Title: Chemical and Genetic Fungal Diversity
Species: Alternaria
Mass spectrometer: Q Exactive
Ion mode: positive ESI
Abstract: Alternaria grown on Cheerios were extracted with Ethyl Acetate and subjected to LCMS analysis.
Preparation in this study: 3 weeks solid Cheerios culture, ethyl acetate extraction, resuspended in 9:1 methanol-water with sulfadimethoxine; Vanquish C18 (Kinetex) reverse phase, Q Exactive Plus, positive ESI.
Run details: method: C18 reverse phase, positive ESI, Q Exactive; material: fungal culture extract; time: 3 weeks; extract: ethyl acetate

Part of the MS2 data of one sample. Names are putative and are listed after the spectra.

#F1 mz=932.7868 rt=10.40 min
big peaks: 67.054 [C5H7+]; 69.070 [C5H9+]; 81.070 [C6H9+]; 83.085 [C6H11+]; 93.070 [C7H9+]; 95.085 [C7H11+]; 97.101 [C7H13+]; 109.101 [C8H13+]; 121.101; 135.117 [C10H15+]; 601.518 [C39H69O4+]; 615.496 [C39H67O5+]; 617.511 [C39H69O5+] | mid-size peaks: 71.086 [C5H11+]; 79.054 [C6H7+]; 91.054 [C7H7+]; 99.080 [C6H11O+]; 107.085 [C8H11+]; 119.086 [C9H11+]; 123.117 [C9H15+]; 133.101 [C10H13+]; 147.116 [C11H15+]; 149.132 [C11H17+]; 151.112 [C10H15O+]; 161.132 [C12H17+]; 261.220 [C18H29O+]; 263.236 [C18H31O+]; 277.216 [C18H29O2+]; 279.231 [C18H31O2+]; 337.272 [C21H37O3+]; 339.288 [C21H39O3+]; 599.501 [C39H67O4+]; 602.522; 603.532 [C39H71O4+]; 616.499; 618.514
#F2 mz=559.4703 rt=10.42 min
big peaks: 67.054 [C5H7+]; 81.070 [C6H9+]; 95.085 [C7H11+]; 109.101 [C8H13+]; 123.116 [C9H15+]; 262.252; 559.469 [C36H63O4+ precursor] | mid-size peaks: 55.054 [C4H7+]; 57.070 [C4H9+]; 69.070 [C5H9+]; 70.006; 79.054 [C6H7+]; 83.085 [C6H11+]; 93.070 [C7H9+]; 97.101 [C7H13+]; 105.070 [C8H9+]; 107.085 [C8H11+]; 111.116 [C8H15+]; 119.085 [C9H11+]; 121.101; 133.101 [C10H13+]; 135.117 [C10H15+]; 137.132 [C10H17+]; 147.117 [C11H15+]; 149.132 [C11H17+]; 161.132 [C12H17+]; 169.049 [C8H9O4+]; 173.132 [C13H17+]; 187.060; 245.226 [C18H29+]; 261.221 [C18H29O+]; 279.231 [C18H31O2+]; 280.264; 496.486; 524.478; 542.495
#F3 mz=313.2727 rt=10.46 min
big peaks: 57.070 [C4H9+]; 313.273 [C19H37O3+ precursor] | mid-size peaks: 57.034 [C3H5O+]; 69.070 [C5H9+]; 71.085 [C5H11+]; 81.070 [C6H9+]; 83.085 [C6H11+]; 85.101 [C6H13+]; 95.085 [C7H11+]; 97.101 [C7H13+]; 109.101 [C8H13+]; 273.074 | small peaks: 55.054 [C4H7+]; 67.054 [C5H7+]; 73.028; 89.060; 91.054; 96.088; 103.075 [C5H11O2+]; 111.117; 123.117 [C9H15+ (loss of C10H22O3)]; 239.236 [C16H31O+ (loss of C3H6O2)]; 240.152; 257.248; 277.215; 298.273
#F4 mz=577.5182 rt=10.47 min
big peaks: 57.070 [C4H9+]; 67.054 [C5H7+]; 69.070 [C5H9+]; 71.085 [C5H11+]; 81.070 [C6H9+]; 83.085 [C6H11+]; 95.085 [C7H11+]; 109.101 [C8H13+]; 577.518 [C37H69O4+ precursor] | mid-size peaks: 55.054 [C4H7+]; 79.054 [C6H7+]; 85.101 [C6H13+]; 93.070 [C7H9+]; 97.101 [C7H13+]; 107.085 [C8H11+]; 111.117 [C8H15+]; 121.101; 123.116 [C9H15+]; 135.116 [C10H15+]; 137.132 [C10H17+]; 149.132 [C11H17+]; 239.237 [C16H31O+]; 262.252; 265.252 [C18H33O+] | small peaks: 105.070 [C8H9+]; 111.080; 119.085 [C9H11+]; 133.101; 151.147; 163.147 [C12H19+]; 247.241 [C18H31+]; 280.261; 313.274; 322.273; 512.478; 560.498
#F5 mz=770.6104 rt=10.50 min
big peaks: 262.252 [C18H32N+] | mid-size peaks: 67.054 [C5H7+]; 79.054 [C6H7+]; 81.070 [C6H9+]; 93.070 [C7H9+]; 95.085 [C7H11+]; 107.085 [C8H11+]; 109.101 [C8H13+]; 119.085 [C9H11+]; 121.101; 250.253 [C17H32N+]; 263.256; 280.263 [C18H34NO+]; 572.539 [C38H70NO2+ (loss of C6H14O7)]; 590.548 [C38H72NO3+ (loss of C6H12O6)] | small peaks: 55.054; 57.070 [C4H9+]; 60.045; 69.070 [C5H9+]; 71.086; 83.085 [C6H11+]; 91.054 [C7H7+]; 94.065 [C6H8N+]; 97.101; 105.070 [C8H9+]; 133.101 [C10H13+]; 135.117 [C10H15+]; 147.117; 149.132; 161.132; 233.226; 245.226; 328.321; 573.543; 591.551; 752.595
#F6 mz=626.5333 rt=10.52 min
big peaks: 57.070 [C4H9+]; 71.085 [C5H11+]; 81.070 [C6H9+]; 95.085 [C7H11+]; 313.273 [C19H37O3+]; 591.498 [C37H67O5+ (loss of H2O + NH3)] | mid-size peaks: 67.054 [C5H7+]; 69.070 [C5H9+]; 83.085 [C6H11+]; 85.101 [C6H13+]; 93.070 [C7H9+]; 97.101 [C7H13+]; 99.080 [C6H11O+]; 105.069 [C8H9+]; 107.085 [C8H11+]; 109.101 [C8H13+]; 121.101; 123.117 [C9H15+]; 135.117 [C10H15+]; 137.132 [C10H17+]; 147.117 [C11H15+]; 149.133 [C11H17+]; 163.148 [C12H19+]; 165.127 [C11H17O+]; 243.211 [C18H27+]; 261.221 [C18H29O+]; 279.231 [C18H31O2+]; 314.276; 339.289 [C21H39O3+]; 353.268 [C21H37O4+]; 497.273; 592.501 | small peaks: 55.054 [C4H7+]; 161.133; 173.132; 553.330
#F7 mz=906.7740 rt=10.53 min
big peaks: 67.054 [C5H7+]; 69.070 [C5H9+]; 71.085 [C5H11+]; 81.070 [C6H9+]; 83.085 [C6H11+]; 93.070 [C7H9+]; 95.085 [C7H11+]; 109.101 [C8H13+]; 121.101; 123.117 [C9H15+]; 277.215 [C18H29O2+]; 279.231 [C18H31O2+]; 575.502 [C37H67O4+]; 577.516 [C37H69O4+]; 591.496 [C37H67O5+]; 615.495 | mid-size peaks: 79.054 [C6H7+]; 85.101 [C6H13+]; 91.054 [C7H7+]; 97.101 [C7H13+]; 99.080 [C6H11O+]; 107.085 [C8H11+]; 119.085 [C9H11+]; 133.101 [C10H13+]; 135.117 [C10H15+]; 147.116 [C11H15+]; 149.132 [C11H17+]; 151.111 [C10H15O+]; 161.132 [C12H17+]; 259.205 [C18H27O+]; 313.273 [C19H37O3+]; 491.370 [C30H51O5+]; 576.504; 589.480 [C37H65O5+]; 616.497; 747.610 [C46H83O7+ (loss of C9H21NO)]
#F8 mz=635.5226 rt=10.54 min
big peaks: 67.054 [C5H7+]; 69.070 [C5H9+]; 81.070 [C6H9+]; 83.085 [C6H11+]; 95.085 [C7H11+]; 97.101 [C7H13+]; 109.101 [C8H13+]; 121.101; 245.226 [C18H29+]; 263.237 [C18H31O+]; 337.272 [C21H37O3+]; 617.511 [C39H69O5+ (loss of H2O)]; 635.523 [C39H71O6+ precursor] | mid-size peaks: 55.054 [C4H7+]; 57.070 [C4H9+]; 71.085 [C5H11+]; 79.054 [C6H7+]; 85.101 [C6H13+]; 91.054 [C7H7+]; 93.070 [C7H9+]; 107.085 [C8H11+]; 119.085 [C9H11+]; 123.116 [C9H15+]; 133.101 [C10H13+]; 135.117 [C10H15+]; 137.133 [C10H17+]; 141.127 [C9H17O+]; 147.116 [C11H15+]; 149.132 [C11H17+]; 151.148 [C11H19+]; 161.132 [C12H17+]; 163.147 [C12H19+]; 175.148 [C13H19+]; 183.137 [C11H19O2+]; 339.288 [C21H39O3+]; 355.283 [C21H39O4+]
#F9 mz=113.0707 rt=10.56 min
big peaks: 83.060 [C4H7N2+ (loss of CH2O)] | mid-size peaks: 54.034 [C3H4N+ (loss of C2H5NO)]; 69.033 [C4H5O+ (loss of CH4N2)]; 70.065 [C4H8N+ (loss of HNCO)]; 96.081; 113.071 [C5H9N2O+ precursor] | small peaks: 71.060; 72.081; 84.063; 95.060; 97.076
#F10 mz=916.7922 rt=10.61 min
big peaks: 67.054 [C5H7+]; 69.070 [C5H9+]; 81.070 [C6H9+]; 83.085 [C6H11+]; 93.070 [C7H9+]; 95.085 [C7H11+]; 109.101 [C8H13+]; 121.101; 135.117 [C10H15+]; 261.220 [C18H29O+]; 599.502 [C39H67O4+]; 600.506; 603.532 [C39H71O4+]; 637.477 | mid-size peaks: 70.030; 71.085 [C5H11+]; 79.054 [C6H7+]; 91.054 [C7H7+]; 97.101 [C7H13+]; 105.070 [C8H9+]; 107.085 [C8H11+]; 119.085 [C9H11+]; 123.117 [C9H15+]; 133.101 [C10H13+]; 147.116 [C11H15+]; 149.132 [C11H17+]; 161.132 [C12H17+]; 163.148 [C12H19+]; 243.211 [C18H27+]; 317.208; 339.288 [C21H39O3+]; 601.516 [C39H69O4+]; 604.539 [C39H72O4+•]; 617.511 [C39H69O5+]; 618.517; 881.758 [C57H101O6+ (loss of H2O + NH3)]
#F11 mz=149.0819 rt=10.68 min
big peaks: 67.029 [C3H3N2+ (loss of C4H6N2)]; 149.082 [C7H9N4+ precursor] | mid-size peaks: 107.060 [C6H7N2+ (loss of CH2N2)]; 108.068 [C6H8N2+•]; 109.076 [C6H9N2+ (loss of CN2)]; 122.071 [C6H8N3+ (loss of HCN)]; 140.082 | small peaks: 66.034; 68.033; 68.049 [C4H6N+ (loss of C3H3N3)]; 81.045; 108.056 [C5H6N3+ (loss of C2H3N)]; 110.084
#F12 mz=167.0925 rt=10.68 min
big peaks: 125.082 [C5H9N4+ (loss of C2H2O)] | mid-size peaks: 83.060 [C4H7N2+ (loss of C3H4N2O)]; 109.076 [C6H9N2+ (loss of CH2N2O)]; 124.087 [C6H10N3+ (loss of HNCO)]; 126.102; 150.102; 167.092 [C7H11N4O+ precursor] | small peaks: 59.060; 70.065; 84.081; 85.076; 98.071; 111.091; 112.087; 123.091; 126.066; 126.086
#F13 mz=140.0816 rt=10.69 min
big peaks: 98.071 [C4H8N3+ (loss of C2H2O)]; 122.071 [C6H8N3+ (loss of H2O)]; 140.082 [C6H10N3O+ precursor] | mid-size peaks: 56.050 [C3H6N+ (loss of C3H4N2O)]; 58.029 [C2H4NO+ (loss of C4H6N2)]; 58.065 [C3H8N+ (loss of C3H2N2O)]; 82.065 [C5H8N+ (loss of CH2N2O)]; 97.076 [C5H9N2+ (loss of HNCO)]; 99.055 [C4H7N2O+ (loss of C2H3N)]; 99.092; 112.087 [C5H10N3+ (loss of CO)]; 116.972; 123.091 | small peaks: 57.045; 57.935; 59.061; 70.014; 70.065 [C4H8N+ (loss of C2H2N2O)]; 71.060; 72.081; 95.060; 96.080; 98.096; 111.092; 113.071; 123.074
#F14 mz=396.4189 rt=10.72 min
big peaks: 396.419 [C26H54NO+ precursor] | mid-size peaks: 130.159 [C8H20N+]; 340.357 [C22H46NO+ (loss of C4H8)] | small peaks: 57.070 [C4H9+]; 71.086 [C5H11+]; 74.096 [C4H12N+]; 131.162; 284.294 [C18H38NO+ (loss of C8H16)]; 341.362
#F15 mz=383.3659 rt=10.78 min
big peaks: 147.117 [C11H15+]; 161.132 [C12H17+]; 224.164; 383.366 [C28H47+ precursor] | mid-size peaks: 57.070 [C4H9+]; 67.054 [C5H7+]; 69.070 [C5H9+]; 71.085 [C5H11+]; 81.070 [C6H9+]; 83.085 [C6H11+]; 85.101 [C6H13+]; 93.070 [C7H9+]; 95.085 [C7H11+]; 97.101 [C7H13+]; 105.070 [C8H9+]; 107.085 [C8H11+]; 109.101 [C8H13+]; 111.117 [C8H15+]; 119.085 [C9H11+]; 121.101; 123.117 [C9H15+]; 133.101 [C10H13+]; 135.117 [C10H15+]; 137.132 [C10H17+]; 149.132 [C11H17+]; 163.148 [C12H19+]; 170.117; 175.148 [C13H19+]; 182.118; 189.163 [C14H21+ (loss of C14H26)]; 201.163 [C15H21+ (loss of C13H26)]; 203.179 [C15H23+ (loss of C13H24)]; 215.179 [C16H23+ (loss of C12H24)]; 243.210 [C18H27+ (loss of C10H20)]; 261.257 [C19H33+ (loss of C9H14)]; 273.258 [C20H33+ (loss of C8H14)]
#F16 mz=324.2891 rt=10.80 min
big peaks: 62.060 [C2H8NO+] | mid-size peaks: 81.070 [C6H9+]; 95.085 [C7H11+]; 324.288 [C20H38NO2+ precursor] | small peaks: 57.070; 67.054 [C5H7+]; 69.070 [C5H9+]; 71.085 [C5H11+]; 83.085; 109.101 [C8H13+]; 115.075; 284.293; 306.278; 307.263 [C20H35O2+ (loss of NH3)]
#F17 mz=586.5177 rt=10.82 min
big peaks: 62.060 [C2H8NO+]; 306.278 [C20H36NO+] | mid-size peaks: 307.284; 324.289 [C20H38NO2+] | small peaks: 67.054; 81.070; 95.085; 98.060; 109.101; 325.292; 586.518 [C38H68NO3+ precursor]
#F18 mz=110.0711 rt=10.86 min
big peaks: 110.071 [C5H8N3+ precursor] | mid-size peaks: 68.049 [C4H6N+ (loss of CH2N2)]; 69.045 [C3H5N2+ (loss of C2H3N)]; 70.065 [C4H8N+ (loss of CN2)] | small peaks: 56.050 [C3H6N+ (loss of C2H2N2)]; 67.029; 67.054; 71.073; 81.045 [C4H5N2+ (loss of CH3N)]; 82.065; 83.060 [C4H7N2+ (loss of HCN)]; 84.081; 87.004; 88.004; 93.045 [C5H5N2+ (loss of NH3)]; 94.065; 96.068; 97.009

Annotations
F1 (932.7868): Best ion formula, uncertain: C57H106NO8+.
F2 (559.4703): Best ion formula, uncertain: C36H63O4+. This ion alone may not settle the call.
F3 (313.2727): The ion is C19H37O3+. Likely class: Glycerolipids.
F4 (577.5182): The ion is C37H69O4+. Likely class: Glycerolipids.
F5 (770.6104): Likely formula C44H83NO9 ([M+H]+, ion C44H84NO9+). Likely class: Sphingolipids.
F6 (626.5333): Likely formula C37H68O6 ([M+NH4]+, ion C37H72NO6+). Likely class: Glycerolipids.
F7 (906.7740): Best ion formula, uncertain: C55H104NO8+.
F8 (635.5226): Likely formula C39H70O6 ([M+H]+, ion C39H71O6+). This ion alone may not settle the call.
F9 (113.0707): The ion is C5H9N2O+.
F10 (916.7922): Best ion formula, uncertain: C57H106NO7+.
F11 (149.0819): The ion is C7H9N4+.
F12 (167.0925): Likely formula C7H10N4O ([M+H]+, ion C7H11N4O+). Likely class: Organonitrogen compounds.
Candidates for C7H10N4O [M+H]+, with the chance of each: CC(=O)Nc1nc(C)nc(C)n1 (in silico): 6% | CC(=O)Nc1nnc(C)c(C)n1 (in silico): 5% | N-[6-(methylamino)pyrimidin-4-yl]acetamide, CNc1cc(NC(C)=O)ncn1: 4% | none of these: 85%
F13 (140.0816): The ion is C6H10N3O+.
F14 (396.4189): Likely formula C26H53NO ([M+H]+, ion C26H54NO+). Likely class: Fatty Acyls.
Candidates for C26H53NO [M+H]+, with the chance of each: N,N-dibutyloctadecanamide, CCCCCCCCCCCCCCCCCC(=O)N(CCCC)CCCC: 35% | N,N-bis(2-methylpropyl)octadecanamide, CCCCCCCCCCCCCCCCCC(=O)N(CC(C)C)CC(C)C: 7% | none of these: 58%
F15 (383.3659): The ion is C28H47+. Likely class: Steroids and steroid derivatives.
Candidates, with the chance of each: Campesterol, CC(C)C(C)CCC(C)C1CCC2C3CC=C4CC(O)CCC4(C)C3CCC12C as [M+H-H2O]+: 26% | 6alpha-hydroxycampestanol, CC(C)C(C)CCC(C)C1CCC2C3CC(O)C4CC(O)CCC4(C)C3CCC12C as [M+H-2H2O]+: 4% | none of these: 70%
F16 (324.2891): The ion is C20H38NO2+. Likely class: Organonitrogen compounds.
F17 (586.5177): The ion is C38H68NO3+. Likely class: Fatty Acyls.
F18 (110.0711): The ion is C5H8N3+.
